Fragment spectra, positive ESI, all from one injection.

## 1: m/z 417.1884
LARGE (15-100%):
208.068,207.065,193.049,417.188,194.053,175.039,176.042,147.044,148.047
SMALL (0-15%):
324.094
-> Not annotated. Eluted at 4.1 min.

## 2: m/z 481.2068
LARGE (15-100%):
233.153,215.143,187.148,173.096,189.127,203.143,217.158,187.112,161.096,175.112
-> The ion is C24H33O10+. Likely class: Prenol lipids. Confidence 0.99. Eluted at 4.1 min.
Assigned peaks: 161.096 = C11H13O+; 173.096 = C12H13O+; 175.112 = C12H15O+; 187.112 = C13H15O+; 187.148 = C14H19+; 189.127 = C13H17O+; 203.143 = C14H19O+; 215.143 = C15H19O+; 217.158 = C15H21O+; 233.153 = C15H21O2+

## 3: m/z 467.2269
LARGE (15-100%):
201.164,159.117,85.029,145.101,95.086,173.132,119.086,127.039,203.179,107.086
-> The ion is C24H35O9+. Likely class: Prenol lipids. Confidence 0.99. Eluted at 4.1 min.
Assigned peaks: 85.029 = C4H5O2+; 95.086 = C7H11+; 107.086 = C8H11+; 119.086 = C9H11+; 127.039 = C6H7O3+; 145.101 = C11H13+; 159.117 = C12H15+; 173.132 = C13H17+; 201.164 = C15H21+; 203.179 = C15H23+

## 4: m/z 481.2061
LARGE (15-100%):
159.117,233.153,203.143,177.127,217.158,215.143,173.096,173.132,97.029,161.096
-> Tentative composition C24H33O10+. Confidence 0.69. Eluted at 3.9 min.
Assigned peaks: 97.029 = C5H5O2+; 159.117 = C12H15+; 161.096 = C11H13O+; 173.096 = C12H13O+; 173.132 = C13H17+; 177.127 = C12H17O+; 203.143 = C14H19O+; 215.143 = C15H19O+; 217.158 = C15H21O+; 233.153 = C15H21O2+

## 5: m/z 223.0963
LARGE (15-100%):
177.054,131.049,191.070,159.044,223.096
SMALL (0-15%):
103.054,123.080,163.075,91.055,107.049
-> Ion C12H15O4+, likely [M+H]+ of C12H14O4; structure open. Confidence 0.91. Eluted at 3.9 min.
Structure candidates for C12H14O4 [M+H]+, most likely first: dimethyl 2-benzylpropanedioate, COC(=O)C(Cc1ccccc1)C(=O)OC 0.06; dimethyl 3,3a,6,6a-tetrahydropentalene-1,4-dicarboxylate, COC(=O)C1=CCC2C(C(=O)OC)=CCC12 0.04; not listed 0.90
Assigned peaks: 103.054 = C8H7+; 123.080 = C8H11O+; 131.049 = C9H7O+ loss of C3H8O3; 159.044 = C10H7O2+ loss of C2H8O2; 163.075 = C10H11O2+ loss of C2H4O2; 177.054 = C10H9O3+ loss of C2H6O; 191.070 = C11H11O3+ loss of CH4O; 223.096 = C12H15O4+ (precursor)

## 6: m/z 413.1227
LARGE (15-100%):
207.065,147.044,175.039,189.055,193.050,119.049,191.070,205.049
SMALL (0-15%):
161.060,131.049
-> The ion is C22H21O8+. Confidence 0.98. Eluted at 4.1 min.
Assigned peaks: 119.049 = C8H7O+; 131.049 = C9H7O+; 147.044 = C9H7O2+; 161.060 = C10H9O2+; 175.039 = C10H7O3+; 189.055 = C11H9O3+; 191.070 = C11H11O3+; 193.050 = C10H9O4+; 205.049 = C11H9O4+; 207.065 = C11H11O4+

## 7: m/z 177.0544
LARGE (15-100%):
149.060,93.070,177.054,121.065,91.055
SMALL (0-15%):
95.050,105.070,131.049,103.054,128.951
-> The ion is C10H9O3+. Likely class: Benzofurans. Confidence 1.00. Eluted at 4.0 min.
Assigned peaks: 91.055 = C7H7+ loss of C3H2O3; 93.070 = C7H9+ loss of C3O3; 95.050 = C6H7O+ loss of C4H2O2; 105.070 = C8H9+ loss of C2O3; 121.065 = C8H9O+ loss of C2O2; 131.049 = C9H7O+ loss of CH2O2; 149.060 = C9H9O2+ loss of CO; 177.054 = C10H9O3+ (precursor)

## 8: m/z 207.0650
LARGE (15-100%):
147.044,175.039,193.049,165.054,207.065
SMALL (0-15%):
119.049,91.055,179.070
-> The ion is C11H11O4+. Possibly formed in the source. Confidence 1.00. Eluted at 4.1 min.
Assigned peaks: 91.055 = C7H7+; 119.049 = C8H7O+ loss of C3H4O3; 147.044 = C9H7O2+ loss of C2H4O2; 165.054 = C9H9O3+ loss of C2H2O; 175.039 = C10H7O3+ loss of CH4O; 193.049 = C10H9O4+ loss of CH2; 207.065 = C11H11O4+ (precursor)

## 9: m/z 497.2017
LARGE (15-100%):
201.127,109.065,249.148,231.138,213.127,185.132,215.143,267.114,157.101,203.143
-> The ion is C24H33O11+. Confidence 0.95. Eluted at 4.0 min.
Assigned peaks: 109.065 = C7H9O+; 157.101 = C12H13+; 185.132 = C14H17+; 201.127 = C14H17O+; 203.143 = C14H19O+; 213.127 = C15H17O+; 215.143 = C15H19O+; 231.138 = C15H19O2+; 249.148 = C15H21O3+

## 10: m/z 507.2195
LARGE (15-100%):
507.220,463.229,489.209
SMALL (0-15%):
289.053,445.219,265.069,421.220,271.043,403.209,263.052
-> Ion C24H36NaO10+, likely [M+Na]+ of C24H36O10; structure open. Confidence 0.91. Eluted at 4.1 min.
Assigned peaks: 263.052 = C11H12NaO6+; 265.069 = C11H14NaO6+; 271.043 = C9H12NaO8+; 289.053 = C9H14NaO9+; 403.209 = C21H32NaO6+; 421.220 = C21H34NaO7+ loss of C3H2O3; 445.219 = C23H34NaO7+ loss of CH2O3; 463.229 = C23H36NaO8+ loss of CO2; 489.209 = C24H34NaO9+ loss of H2O; 507.220 = C24H36NaO10+ (precursor)

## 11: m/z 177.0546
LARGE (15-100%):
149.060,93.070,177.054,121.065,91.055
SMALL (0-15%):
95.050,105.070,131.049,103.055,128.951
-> The ion is C10H9O3+. Likely class: Benzofurans. Confidence 1.00. Eluted at 4.1 min.
Assigned peaks: 91.055 = C7H7+ loss of C3H2O3; 93.070 = C7H9+ loss of C3O3; 95.050 = C6H7O+ loss of C4H2O2; 103.055 = C8H7+ loss of C2H2O3; 105.070 = C8H9+ loss of C2O3; 121.065 = C8H9O+ loss of C2O2; 131.049 = C9H7O+ loss of CH2O2; 149.060 = C9H9O2+ loss of CO; 177.054 = C10H9O3+ (precursor)

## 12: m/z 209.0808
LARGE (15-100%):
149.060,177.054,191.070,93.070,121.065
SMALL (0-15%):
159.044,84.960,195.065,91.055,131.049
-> The ion is C11H13O4+. Confidence 1.00. Eluted at 4.0 min.
Assigned peaks: 91.055 = C7H7+; 93.070 = C7H9+; 121.065 = C8H9O+ loss of C3H4O3; 131.049 = C9H7O+ loss of C2H6O3; 149.060 = C9H9O2+ loss of C2H4O2; 159.044 = C10H7O2+ loss of CH6O2; 177.054 = C10H9O3+ loss of CH4O; 191.070 = C11H11O3+ loss of H2O; 195.065 = C10H11O4+ loss of CH2

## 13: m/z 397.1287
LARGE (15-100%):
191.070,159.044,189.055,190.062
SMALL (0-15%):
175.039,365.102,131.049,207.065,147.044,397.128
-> The ion is C22H21O7+. Confidence 0.99. Eluted at 4.1 min.
Assigned peaks: 131.049 = C9H7O+; 147.044 = C9H7O2+; 159.044 = C10H7O2+; 175.039 = C10H7O3+; 189.055 = C11H9O3+; 190.062 = C11H10O3+•; 191.070 = C11H11O3+; 207.065 = C11H11O4+; 365.102 = C21H17O6+ loss of CH4O; 397.128 = C22H21O7+ (precursor)

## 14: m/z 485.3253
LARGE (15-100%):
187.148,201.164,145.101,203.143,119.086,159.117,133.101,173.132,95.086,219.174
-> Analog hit: ilexgeninA | CC1CCC2(C(=O)O)CCC3(C)C(=CCC4C5(C)CCC(O)C(C)(C(=O)O)C5CCC43C)C2C1(C)O | [M+H]+ | delta -18.0106 | -H2O. Ion formula C30H45O5+. Likely change: water lost: an anhydro form, or an in-source dehydration ion of the same compound. The formula is firmer than the structure. Eluted at 3.9 min.
Assigned peaks: 95.086 = C7H11+; 119.086 = C9H11+; 133.101 = C10H13+; 145.101 = C11H13+; 159.117 = C12H15+; 173.132 = C13H17+; 187.148 = C14H19+; 201.164 = C15H21+; 203.143 = C14H19O+; 219.174 = C15H23O+

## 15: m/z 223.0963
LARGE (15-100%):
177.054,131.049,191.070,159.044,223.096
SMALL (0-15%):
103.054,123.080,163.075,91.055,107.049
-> Ion C12H15O4+, likely [M+H]+ of C12H14O4; structure open. Confidence 0.91. Eluted at 4.0 min.
Structure candidates for C12H14O4 [M+H]+, most likely first: dimethyl 2-benzylpropanedioate, COC(=O)C(Cc1ccccc1)C(=O)OC 0.06; dimethyl 3,3a,6,6a-tetrahydropentalene-1,4-dicarboxylate, COC(=O)C1=CCC2C(C(=O)OC)=CCC12 0.04; not listed 0.90
Assigned peaks: 103.054 = C8H7+; 123.080 = C8H11O+; 131.049 = C9H7O+ loss of C3H8O3; 159.044 = C10H7O2+ loss of C2H8O2; 163.075 = C10H11O2+ loss of C2H4O2; 177.054 = C10H9O3+ loss of C2H6O; 191.070 = C11H11O3+ loss of CH4O; 223.096 = C12H15O4+ (precursor)

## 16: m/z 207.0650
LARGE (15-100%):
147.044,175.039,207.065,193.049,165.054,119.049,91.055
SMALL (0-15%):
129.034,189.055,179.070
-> The ion is C11H11O4+. Possibly formed in the source. Confidence 1.00. Eluted at 3.9 min.
Assigned peaks: 91.055 = C7H7+; 119.049 = C8H7O+ loss of C3H4O3; 129.034 = C9H5O+ loss of C2H6O3; 147.044 = C9H7O2+ loss of C2H4O2; 165.054 = C9H9O3+ loss of C2H2O; 175.039 = C10H7O3+ loss of CH4O; 179.070 = C10H11O3+ loss of CO; 189.055 = C11H9O3+ loss of H2O; 193.049 = C10H9O4+ loss of CH2; 207.065 = C11H11O4+ (precursor)

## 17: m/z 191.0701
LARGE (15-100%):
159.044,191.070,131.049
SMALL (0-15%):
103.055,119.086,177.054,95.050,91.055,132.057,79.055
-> The ion is C11H11O3+. Confidence 1.00. Eluted at 4.1 min.
Assigned peaks: 103.055 = C8H7+ loss of C3H4O3; 119.086 = C9H11+ loss of C2O3; 131.049 = C9H7O+ loss of C2H4O2; 159.044 = C10H7O2+ loss of CH4O; 177.054 = C10H9O3+ loss of CH2; 191.070 = C11H11O3+ (precursor)

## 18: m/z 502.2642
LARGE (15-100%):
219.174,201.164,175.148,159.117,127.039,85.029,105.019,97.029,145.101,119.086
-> Ion C24H40NO10+, likely [M+NH4]+ of C24H36O10; structure open. Likely class: Prenol lipids. Confidence 0.99. Eluted at 4.1 min.
Assigned peaks: 85.029 = C4H5O2+; 97.029 = C5H5O2+; 105.019 = C3H5O4+; 119.086 = C9H11+; 127.039 = C6H7O3+; 145.101 = C11H13+; 159.117 = C12H15+; 175.148 = C13H19+; 201.164 = C15H21+; 219.174 = C15H23O+

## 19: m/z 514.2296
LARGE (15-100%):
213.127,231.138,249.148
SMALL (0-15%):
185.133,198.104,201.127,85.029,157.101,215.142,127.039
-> Ion C24H36NO11+, likely [M+NH4]+ of C24H32O11; structure open. Confidence 0.97. Eluted at 3.9 min.
Assigned peaks: 85.029 = C4H5O2+; 127.039 = C6H7O3+; 157.101 = C12H13+; 185.133 = C14H17+; 198.104 = C14H14O+•; 201.127 = C14H17O+; 213.127 = C15H17O+; 215.142 = C15H19O+; 231.138 = C15H19O2+; 249.148 = C15H21O3+

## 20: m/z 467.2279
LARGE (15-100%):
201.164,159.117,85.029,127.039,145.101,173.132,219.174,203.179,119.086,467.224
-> The ion is C24H35O9+. Confidence 0.99. Eluted at 4.0 min.
Assigned peaks: 85.029 = C4H5O2+; 119.086 = C9H11+; 127.039 = C6H7O3+; 145.101 = C11H13+; 159.117 = C12H15+; 173.132 = C13H17+; 201.164 = C15H21+; 203.179 = C15H23+; 219.174 = C15H23O+; 467.224 = C24H35O9+ (precursor)

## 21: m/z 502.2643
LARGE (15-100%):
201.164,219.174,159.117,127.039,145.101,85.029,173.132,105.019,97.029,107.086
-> Ion C24H40NO10+, likely [M+NH4]+ of C24H36O10; structure open. Likely class: Prenol lipids. Confidence 0.99. Eluted at 4.0 min.
Assigned peaks: 85.029 = C4H5O2+; 97.029 = C5H5O2+; 105.019 = C3H5O4+; 107.086 = C8H11+; 127.039 = C6H7O3+; 145.101 = C11H13+; 159.117 = C12H15+; 173.132 = C13H17+; 201.164 = C15H21+; 219.174 = C15H23O+

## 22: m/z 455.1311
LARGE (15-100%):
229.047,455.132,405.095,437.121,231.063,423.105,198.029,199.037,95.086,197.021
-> The ion is C22H24NaO9+. Another ion of the same compound would help confirm this. Confidence 0.90. Eluted at 4.1 min.
Assigned peaks: 95.086 = C7H11+; 197.021 = C10H6NaO3+; 198.029 = C10H7NaO3+•; 199.037 = C10H8NaO3+; 229.047 = C11H10NaO4+; 231.063 = C11H12NaO4+; 423.105 = C21H20NaO8+ loss of CH4O; 437.121 = C22H22NaO8+ loss of H2O; 455.132 = C22H24NaO9+ (precursor)

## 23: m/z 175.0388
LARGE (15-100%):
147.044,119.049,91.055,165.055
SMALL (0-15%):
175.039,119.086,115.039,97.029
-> The ion is C10H7O3+. Confidence 1.00. Eluted at 4.1 min.
Assigned peaks: 91.055 = C7H7+ loss of C3O3; 119.049 = C8H7O+ loss of C2O2; 147.044 = C9H7O2+ loss of CO; 175.039 = C10H7O3+ (precursor)

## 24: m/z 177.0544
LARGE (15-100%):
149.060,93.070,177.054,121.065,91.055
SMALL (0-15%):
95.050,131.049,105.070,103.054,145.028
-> The ion is C10H9O3+. Likely class: Benzofurans. Confidence 1.00. Eluted at 3.9 min.
Assigned peaks: 91.055 = C7H7+ loss of C3H2O3; 93.070 = C7H9+ loss of C3O3; 95.050 = C6H7O+ loss of C4H2O2; 121.065 = C8H9O+ loss of C2O2; 149.060 = C9H9O2+ loss of CO; 177.054 = C10H9O3+ (precursor)

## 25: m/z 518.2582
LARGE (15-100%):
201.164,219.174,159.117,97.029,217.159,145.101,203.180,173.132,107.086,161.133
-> Ion C24H40NO11+, likely [M+NH4]+ of C24H36O11; structure open. Confidence 0.99. Eluted at 4.1 min.
Assigned peaks: 97.029 = C5H5O2+; 107.086 = C8H11+; 145.101 = C11H13+; 159.117 = C12H15+; 161.133 = C12H17+; 173.132 = C13H17+; 201.164 = C15H21+; 203.180 = C15H23+; 217.159 = C15H21O+; 219.174 = C15H23O+

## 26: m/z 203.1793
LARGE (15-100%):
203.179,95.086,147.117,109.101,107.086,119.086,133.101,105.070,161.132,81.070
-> The ion is C15H23+. Confidence 1.00. Eluted at 4.1 min.
Assigned peaks: 81.070 = C6H9+; 95.086 = C7H11+; 105.070 = C8H9+ loss of C7H14; 107.086 = C8H11+ loss of C7H12; 109.101 = C8H13+ loss of C7H10; 119.086 = C9H11+ loss of C6H12; 133.101 = C10H13+ loss of C5H10; 147.117 = C11H15+ loss of C4H8; 161.132 = C12H17+ loss of C3H6; 203.179 = C15H23+ (precursor)

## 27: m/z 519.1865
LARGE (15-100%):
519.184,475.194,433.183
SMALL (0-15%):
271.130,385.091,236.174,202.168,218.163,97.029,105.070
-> Unassigned. Eluted at 4.0 min.

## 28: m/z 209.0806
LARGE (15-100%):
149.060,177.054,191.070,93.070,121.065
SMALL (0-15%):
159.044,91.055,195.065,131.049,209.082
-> The ion is C11H13O4+. Confidence 1.00. Eluted at 3.9 min.
Assigned peaks: 91.055 = C7H7+; 93.070 = C7H9+; 121.065 = C8H9O+ loss of C3H4O3; 131.049 = C9H7O+ loss of C2H6O3; 149.060 = C9H9O2+ loss of C2H4O2; 159.044 = C10H7O2+ loss of CH6O2; 177.054 = C10H9O3+ loss of CH4O; 191.070 = C11H11O3+ loss of H2O; 195.065 = C10H11O4+ loss of CH2; 209.082 = C11H13O4+ (precursor)

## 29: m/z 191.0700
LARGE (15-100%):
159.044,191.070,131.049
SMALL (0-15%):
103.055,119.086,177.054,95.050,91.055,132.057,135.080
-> The ion is C11H11O3+. Confidence 1.00. Eluted at 3.9 min.
Assigned peaks: 103.055 = C8H7+ loss of C3H4O3; 119.086 = C9H11+ loss of C2O3; 131.049 = C9H7O+ loss of C2H4O2; 159.044 = C10H7O2+ loss of CH4O; 177.054 = C10H9O3+ loss of CH2; 191.070 = C11H11O3+ (precursor)

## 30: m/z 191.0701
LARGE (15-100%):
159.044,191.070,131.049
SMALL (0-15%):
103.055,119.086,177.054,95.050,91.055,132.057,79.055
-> The ion is C11H11O3+. Confidence 1.00. Eluted at 4.2 min.
Assigned peaks: 103.055 = C8H7+ loss of C3H4O3; 119.086 = C9H11+ loss of C2O3; 131.049 = C9H7O+ loss of C2H4O2; 159.044 = C10H7O2+ loss of CH4O; 177.054 = C10H9O3+ loss of CH2; 191.070 = C11H11O3+ (precursor)

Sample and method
Source: Stachytarpheta cayennensis
Mass spectrometer: Q Exactive
Latitude and longitude as deposited: 21.62 N, 158.01 W
Method: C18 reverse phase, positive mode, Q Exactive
Material: plant
Extract: methanol-water (4:1)
Data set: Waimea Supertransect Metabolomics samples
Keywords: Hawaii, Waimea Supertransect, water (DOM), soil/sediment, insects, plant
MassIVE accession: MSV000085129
